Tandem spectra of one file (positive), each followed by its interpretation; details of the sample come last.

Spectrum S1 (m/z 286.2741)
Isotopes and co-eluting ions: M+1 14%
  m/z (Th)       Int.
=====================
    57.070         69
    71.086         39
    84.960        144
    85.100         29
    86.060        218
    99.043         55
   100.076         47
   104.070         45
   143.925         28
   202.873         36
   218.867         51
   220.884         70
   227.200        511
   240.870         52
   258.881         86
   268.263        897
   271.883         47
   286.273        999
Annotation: C17H36NO2+; most likely C17H35NO2 as [M+H]+. No structure assigned. Estimated probability 0.92. RT = 12.6 min CE 32.
Fragment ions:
57.070: C4H9+
71.086: C5H11+
86.060: C4H8NO+
100.076: C5H10NO+
104.070: C4H10NO2+
227.200: C14H27O2+ loss of C3H9N
268.263: C17H34NO+ loss of H2O
286.273: precursor

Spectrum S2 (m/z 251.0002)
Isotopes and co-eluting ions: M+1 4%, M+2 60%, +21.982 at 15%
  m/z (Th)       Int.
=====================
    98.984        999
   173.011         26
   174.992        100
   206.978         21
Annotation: C6H14Cl2O4P+; most likely C6H13Cl2O4P as [M+H]+. No structure assigned. Estimated probability 0.95. RT = 12.4 min CE 32.
Possible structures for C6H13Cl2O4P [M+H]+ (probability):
Bis-(1-chloro-2-propyl) phosphate, CC(CCl)OP(=O)(O)OC(C)CCl: 0.48
none of these: 0.52

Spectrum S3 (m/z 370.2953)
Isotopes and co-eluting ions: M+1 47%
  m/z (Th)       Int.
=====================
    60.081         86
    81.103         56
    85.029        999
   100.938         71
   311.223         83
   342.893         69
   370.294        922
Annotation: acylcarnitine; CAR 14:1; C21H39NO4; [M+H]+. RT = 13.1 min CE 32.
Fragment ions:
60.081: C3H10N+
85.029: C4H5O2+
370.294: precursor

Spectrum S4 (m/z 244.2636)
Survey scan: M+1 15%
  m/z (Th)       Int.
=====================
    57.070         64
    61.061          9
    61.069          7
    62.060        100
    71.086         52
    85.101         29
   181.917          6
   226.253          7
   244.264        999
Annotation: C15H34NO+; most likely C15H33NO as [M+H]+. No structure assigned. Estimated probability 0.99. RT = 12.6 min CE 32.
Fragment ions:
57.070: C4H9+
62.060: C2H8NO+
71.086: C5H11+
85.101: C6H13+
226.253: C15H32N+ loss of H2O
244.264: precursor
Possible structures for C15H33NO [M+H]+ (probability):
2-(tridecan-2-ylamino)ethanol, CCCCCCCCCCCC(C)NCCO: 0.16
none of these: 0.84

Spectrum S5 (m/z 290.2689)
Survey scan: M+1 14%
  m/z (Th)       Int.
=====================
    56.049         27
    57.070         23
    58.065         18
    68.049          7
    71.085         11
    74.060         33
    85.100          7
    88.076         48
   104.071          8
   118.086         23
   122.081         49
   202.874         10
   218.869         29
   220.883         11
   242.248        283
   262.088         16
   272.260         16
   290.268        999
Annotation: The ion is C16H36NO3+. Estimated probability 0.99. RT = 12.4 min CE 32.
Fragment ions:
56.049: C3H6N+
57.070: C4H9+
58.065: C3H8N+
71.085: C5H11+
74.060: C3H8NO+
88.076: C4H10NO+
118.086: C5H12NO2+
122.081: C4H12NO3+
242.248: C15H32NO+ loss of CH4O2
272.260: C16H34NO2+ loss of H2O
290.268: precursor

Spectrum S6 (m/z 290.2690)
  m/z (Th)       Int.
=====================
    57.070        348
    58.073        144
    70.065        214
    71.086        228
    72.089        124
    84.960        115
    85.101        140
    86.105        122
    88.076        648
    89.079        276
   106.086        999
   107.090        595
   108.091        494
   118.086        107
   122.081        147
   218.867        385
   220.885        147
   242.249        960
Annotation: The ion is C16H36NO3+. Estimated probability 0.96. RT = 12.5 min CE 32.
Fragment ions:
57.070: C4H9+
70.065: C4H8N+
71.086: C5H11+
85.101: C6H13+
88.076: C4H10NO+
106.086: C4H12NO2+
118.086: C5H12NO2+
122.081: C4H12NO3+
242.249: C15H32NO+ loss of CH4O2
Possible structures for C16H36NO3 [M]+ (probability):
dodecyl-hydroxy-bis(2-hydroxyethyl)azanium, CCCCCCCCCCCC[N+](O)(CCO)CCO: 0.12
none of these: 0.88

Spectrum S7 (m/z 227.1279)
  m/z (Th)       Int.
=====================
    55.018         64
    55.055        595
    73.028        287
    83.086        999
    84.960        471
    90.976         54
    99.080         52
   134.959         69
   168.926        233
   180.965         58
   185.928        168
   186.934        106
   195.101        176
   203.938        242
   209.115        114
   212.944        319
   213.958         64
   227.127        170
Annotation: C12H19O4+; most likely C12H18O4 as [M+H]+. No structure assigned. Estimated probability 0.94. RT = 12.5 min CE 32.
Fragment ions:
55.018: C3H3O+
55.055: C4H7+
73.028: C3H5O2+
83.086: C6H11+
99.080: C6H11O+
227.127: precursor
Possible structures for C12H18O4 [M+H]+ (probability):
1,6-Bis(acryloyloxy)hexane, C=CC(=O)OCCCCCCOC(=O)C=C: 0.30
(3-methyl-5-prop-2-enoyloxypentyl) prop-2-enoate, C=CC(=O)OCCC(C)CCOC(=O)C=C: 0.06
5-prop-2-enoyloxyhexyl prop-2-enoate, C=CC(=O)OCCCCC(C)OC(=O)C=C: 0.03
none of these: 0.61

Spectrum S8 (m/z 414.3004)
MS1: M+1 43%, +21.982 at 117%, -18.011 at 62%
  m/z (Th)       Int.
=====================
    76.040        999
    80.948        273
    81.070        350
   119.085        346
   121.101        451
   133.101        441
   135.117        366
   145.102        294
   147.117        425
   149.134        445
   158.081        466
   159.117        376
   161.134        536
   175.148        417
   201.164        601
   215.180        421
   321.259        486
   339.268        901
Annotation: The ion is C26H40NO3+. Class: Steroids and steroid derivatives. Estimated probability 1.00. RT = 13.3 min CE 32.
Fragment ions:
76.040: C2H6NO2+
81.070: C6H9+
119.085: C9H11+
121.101: C9H13+
133.101: C10H13+
135.117: C10H15+
145.102: C11H13+
147.117: C11H15+
158.081: C7H12NO3+
159.117: C12H15+
175.148: C13H19+
201.164: C15H21+
215.180: C16H23+
321.259: C24H33+ loss of C2H7NO3
339.268: C24H35O+ loss of C2H5NO2

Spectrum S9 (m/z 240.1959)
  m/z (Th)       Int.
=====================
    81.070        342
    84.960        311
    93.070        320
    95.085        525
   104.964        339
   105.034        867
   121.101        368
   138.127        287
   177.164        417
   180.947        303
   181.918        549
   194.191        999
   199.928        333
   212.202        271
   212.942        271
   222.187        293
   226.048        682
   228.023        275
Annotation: The ion is C14H26NO2+. Estimated probability 0.96. RT = 12.5 min CE 32.
Fragment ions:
81.070: C6H9+
93.070: C7H9+
95.085: C7H11+
105.034: C7H5O+
121.101: C9H13+
177.164: C13H21+ loss of CH5NO2
194.191: C13H24N+ loss of CH2O2

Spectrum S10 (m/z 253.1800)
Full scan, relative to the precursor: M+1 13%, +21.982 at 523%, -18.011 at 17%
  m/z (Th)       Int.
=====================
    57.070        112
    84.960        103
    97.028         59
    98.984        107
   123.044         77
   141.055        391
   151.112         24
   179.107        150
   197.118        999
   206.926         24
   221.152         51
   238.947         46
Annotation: C15H25O3+; most likely C15H24O3 as [M+H]+. No structure assigned. Estimated probability 0.93. RT = 13.2 min CE 32.
Fragment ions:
57.070: C4H9+
97.028: C5H5O2+
123.044: C7H7O2+
141.055: C7H9O3+
179.107: C11H15O2+ loss of C4H10O
197.118: C11H17O3+ loss of C4H8
Possible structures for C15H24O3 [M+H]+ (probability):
5,7-ditert-butyl-8-oxabicyclo[3.2.1]octane-3,6-dione, CC(C)(C)C1C(=O)C2(C(C)(C)C)CC(=O)CC1O2: 0.09
CC(C)(C)CC(=O)C=CC=CC(=O)OC(C)(C)C (in silico): 0.04
none of these: 0.87

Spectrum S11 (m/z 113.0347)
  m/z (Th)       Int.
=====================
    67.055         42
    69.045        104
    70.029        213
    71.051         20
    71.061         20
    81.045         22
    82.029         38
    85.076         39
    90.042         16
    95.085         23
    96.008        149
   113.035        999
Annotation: C4H5N2O2+; most likely C4H4N2O2 as [M+H]+. No structure assigned. Class: Diazines. Estimated probability 0.97. RT = 12.1 min CE 32.
Fragment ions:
69.045: C3H5N2+ loss of CO2
70.029: C3H4NO+ loss of HNCO
96.008: C4H2NO2+ loss of NH3
113.035: precursor
Possible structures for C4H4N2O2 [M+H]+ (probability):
Uracil, O=c1cc[nH]c(=O)[nH]1: 0.47
none of these: 0.53

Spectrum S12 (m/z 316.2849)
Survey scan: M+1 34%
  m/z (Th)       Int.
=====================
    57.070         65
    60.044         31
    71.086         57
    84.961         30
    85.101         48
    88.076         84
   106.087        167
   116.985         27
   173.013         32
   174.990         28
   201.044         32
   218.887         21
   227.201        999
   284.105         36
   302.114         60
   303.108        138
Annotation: The ion is C18H38NO3+. Class: Fatty Acyls. Estimated probability 0.91. RT = 13.1 min CE 32.
Fragment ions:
57.070: C4H9+
71.086: C5H11+
85.101: C6H13+
88.076: C4H10NO+
106.087: C4H12NO2+
227.201: C14H27O2+ loss of C4H11NO

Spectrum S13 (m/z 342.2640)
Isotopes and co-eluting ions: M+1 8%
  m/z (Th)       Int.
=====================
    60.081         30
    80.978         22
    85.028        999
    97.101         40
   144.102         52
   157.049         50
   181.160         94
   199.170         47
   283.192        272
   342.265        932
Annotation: Fragments are those of a acylcarnitine. Mass fits CAR 12:1, C19H35NO4, as [M+H]+. RT = 12.1 min CE 32.
Fragment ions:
85.028: C4H5O2+
97.101: C7H13+
144.102: C7H14NO2+
157.049: C7H9O4+
181.160: C12H21O+
199.170: C12H23O2+
283.192: C16H27O4+ loss of C3H9N
342.265: precursor

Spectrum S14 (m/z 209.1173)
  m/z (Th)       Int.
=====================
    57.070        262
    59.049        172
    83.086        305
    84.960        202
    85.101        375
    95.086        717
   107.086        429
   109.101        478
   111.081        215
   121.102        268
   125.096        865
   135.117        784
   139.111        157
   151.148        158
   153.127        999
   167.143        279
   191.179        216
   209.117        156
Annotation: The ion is C12H17O3+. Estimated probability 0.99. RT = 13.4 min CE 32.
Fragment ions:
57.070: C4H9+
59.049: C3H7O+
83.086: C6H11+
85.101: C6H13+
95.086: C7H11+
107.086: C8H11+
109.101: C8H13+
111.081: C7H11O+ loss of C5H6O2
121.102: C9H13+ loss of C3H4O3
125.096: C8H13O+ loss of C4H4O2
135.117: C10H15+ loss of C2H2O3
139.111: C9H15O+ loss of C3H2O2
153.127: C10H17O+ loss of C2O2
209.117: precursor

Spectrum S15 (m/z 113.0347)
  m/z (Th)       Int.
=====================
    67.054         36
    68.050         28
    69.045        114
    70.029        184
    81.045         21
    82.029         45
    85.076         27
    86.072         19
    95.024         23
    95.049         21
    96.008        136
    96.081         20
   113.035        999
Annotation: C4H5N2O2+; most likely C4H4N2O2 as [M+H]+. No structure assigned. Estimated probability 0.96. RT = 12.0 min CE 32.
Fragment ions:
69.045: C3H5N2+ loss of CO2
70.029: C3H4NO+ loss of HNCO
95.024: C4H3N2O+ loss of H2O
96.008: C4H2NO2+ loss of NH3
113.035: precursor
Possible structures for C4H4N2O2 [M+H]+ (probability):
4-iminooxazin-3-one, N=c1cco[nH]c1=O: 0.09
Uracil, O=c1cc[nH]c(=O)[nH]1: 0.07
none of these: 0.84

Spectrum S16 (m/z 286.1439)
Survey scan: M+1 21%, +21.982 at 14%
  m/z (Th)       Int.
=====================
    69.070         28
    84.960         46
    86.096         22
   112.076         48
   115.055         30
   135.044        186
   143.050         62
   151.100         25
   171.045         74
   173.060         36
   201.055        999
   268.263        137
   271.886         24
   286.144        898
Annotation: C17H19NO3, seen as [M+H]+. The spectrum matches Piperine, O1COc2cc(C=CC=CC(=O)N3CCCCC3)ccc21 (MSI level 2). RT = 12.8 min CE 32.
Fragment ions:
69.070: C5H9+
86.096: C5H12N+ from *N1CCCCC1
112.076: C6H10NO+ from *C(=O)N1CCCCC1
115.055: C9H7+
135.044: C8H7O2+
143.050: C10H7O+
171.045: C11H7O2+
173.060: C11H9O2+ from *C=CC=Cc1ccc2c(c1)OCO2
201.055: C12H9O3+ from *C(=O)C=CC=Cc1ccc2c(c1)OCO2
286.144: precursor

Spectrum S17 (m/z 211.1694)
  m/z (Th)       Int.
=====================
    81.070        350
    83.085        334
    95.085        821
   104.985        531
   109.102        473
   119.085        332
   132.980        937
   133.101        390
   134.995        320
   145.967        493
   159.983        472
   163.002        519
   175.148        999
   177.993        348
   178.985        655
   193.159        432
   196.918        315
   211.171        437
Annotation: The ion is C13H23O2+. Estimated probability 0.98. RT = 12.0 min CE 32.
Fragment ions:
81.070: C6H9+
83.085: C6H11+
95.085: C7H11+
109.102: C8H13+
133.101: C10H13+ loss of C3H10O2
175.148: C13H19+ loss of 2 H2O
193.159: C13H21O+ loss of H2O
211.171: precursor

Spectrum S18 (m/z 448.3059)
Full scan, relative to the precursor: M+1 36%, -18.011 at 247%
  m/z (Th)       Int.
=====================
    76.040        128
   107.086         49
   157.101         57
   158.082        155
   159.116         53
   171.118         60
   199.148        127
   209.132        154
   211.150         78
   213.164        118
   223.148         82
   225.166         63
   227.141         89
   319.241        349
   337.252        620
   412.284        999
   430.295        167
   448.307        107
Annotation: Level 2: glycocholic acid | C26H43NO6 | [M+H-H2O]+ | CC(CCC(=O)NCC(=O)O)C1CCC2C3C(O)CC4CC(O)CCC4(C)C3CC(O)C12C. RT = 13.4 min CE 32.
Fragment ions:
76.040: C2H6NO2+
107.086: C8H11+
157.101: C12H13+
158.082: C7H12NO3+ from *C(C)CCC(=O)NCC(=O)O
159.116: C12H15+
199.148: C15H19+
209.132: C16H17+
213.164: C16H21+
223.148: C17H19+
319.241: C24H31+
337.252: C24H33O+
412.284: C26H38NO3+ loss of 2 H2O
430.295: C26H40NO4+ loss of H2O
448.307: precursor

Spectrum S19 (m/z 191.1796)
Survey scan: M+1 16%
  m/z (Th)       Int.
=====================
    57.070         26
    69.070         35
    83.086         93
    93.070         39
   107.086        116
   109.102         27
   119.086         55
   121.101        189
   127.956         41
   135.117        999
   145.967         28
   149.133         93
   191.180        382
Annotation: The ion is C14H23+. Estimated probability 1.00. RT = 13.4 min CE 32.
Fragment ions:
83.086: C6H11+
107.086: C8H11+ loss of C6H12
119.086: C9H11+ loss of C5H12
121.101: C9H13+ loss of C5H10
135.117: C10H15+ loss of C4H8
149.133: C11H17+ loss of C3H6
191.180: precursor

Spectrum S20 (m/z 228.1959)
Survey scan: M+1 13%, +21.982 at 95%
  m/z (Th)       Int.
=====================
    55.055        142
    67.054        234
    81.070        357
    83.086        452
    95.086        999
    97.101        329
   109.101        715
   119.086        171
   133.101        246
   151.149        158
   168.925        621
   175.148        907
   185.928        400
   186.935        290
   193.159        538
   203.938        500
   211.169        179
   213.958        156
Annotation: The ion is C13H26NO2+. Estimated probability 0.99. RT = 12.0 min CE 32.
Fragment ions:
55.055: C4H7+
67.054: C5H7+
81.070: C6H9+
83.086: C6H11+
95.086: C7H11+
97.101: C7H13+
109.101: C8H13+
119.086: C9H11+
133.101: C10H13+ loss of C3H13NO2
151.149: C11H19+ loss of C2H7NO2
175.148: C13H19+ loss of 2 H2O + NH3
193.159: C13H21O+ loss of H2O + NH3
211.169: C13H23O2+ loss of NH3

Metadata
Species: Homo sapiens
Instrument: Thermo Q Exactive HF-X Orbitrap
Run type: standard
Material: NIST SRM 1950 blood plasma
Sample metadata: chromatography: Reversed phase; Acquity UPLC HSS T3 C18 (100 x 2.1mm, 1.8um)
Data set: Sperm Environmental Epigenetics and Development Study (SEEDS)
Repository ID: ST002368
